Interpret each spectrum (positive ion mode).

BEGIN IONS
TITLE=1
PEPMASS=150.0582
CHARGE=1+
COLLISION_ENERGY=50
56.049 100 C3H6N+
61.011 77 C2H5S+
66.052 3
74.024 6 C2H4NO2+
74.060 5 C3H8NO+
84.045 4 C4H6NO+
87.026 10 C4H7S+
102.055 11 C4H8NO2+
104.053 40 C4H10NS+
133.032 22 C5H9O2S+
150.058 4 precursor
END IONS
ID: [M+H]+ of Methionine (C5H11NO2S); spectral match. CSCCC(N)C(=O)O. Class: Organic acids and derivatives / Carboxylic acids and derivatives. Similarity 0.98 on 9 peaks. Retention 13.8 min.

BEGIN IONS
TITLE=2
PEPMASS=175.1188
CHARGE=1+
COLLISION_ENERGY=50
60.056 32
70.065 100 C4H8N+
72.081 8 C4H10N+
84.081 10
112.076 6
112.086 2 C5H10N3+
116.071 18 C5H10NO2+ (piece *CCCC(N)C(=O)O)
130.098 6 C5H12N3O+
158.093 5 C6H12N3O2+
175.119 9 precursor
END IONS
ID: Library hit: Arginine; C6H14N4O2; [M+H]+; N=C(N)NCCCC(N)C(=O)O. Belongs to Carboxylic acids and derivatives. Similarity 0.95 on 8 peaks. Retention 13.8 min.

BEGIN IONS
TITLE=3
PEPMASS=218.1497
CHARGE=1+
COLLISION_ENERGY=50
56.050 9 C3H6N+
60.044 20 C2H6NO+
67.985 2
72.081 16 C4H10N+
74.060 25 C3H8NO+
84.081 100 C5H10N+
85.084 95
85.995 3
86.096 19 C5H12N+
118.086 3
129.102 16 C6H13N2O+
130.086 23 C6H12NO2+
130.106 26
131.090 34
132.102 4
147.113 12 C6H15N2O2+
148.117 21
173.129 5 C8H17N2O2+
END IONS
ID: Ion formula C9H20N3O3+; adduct and structure open. Retention 13.8 min.

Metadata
Source: Escherichia coli
Acquired on: Thermo Orbitrap Exploris 240
Dose: 4x MIC
Strain: clinical isolate
Material: culture supernatant
Time: 0 h
Dataset: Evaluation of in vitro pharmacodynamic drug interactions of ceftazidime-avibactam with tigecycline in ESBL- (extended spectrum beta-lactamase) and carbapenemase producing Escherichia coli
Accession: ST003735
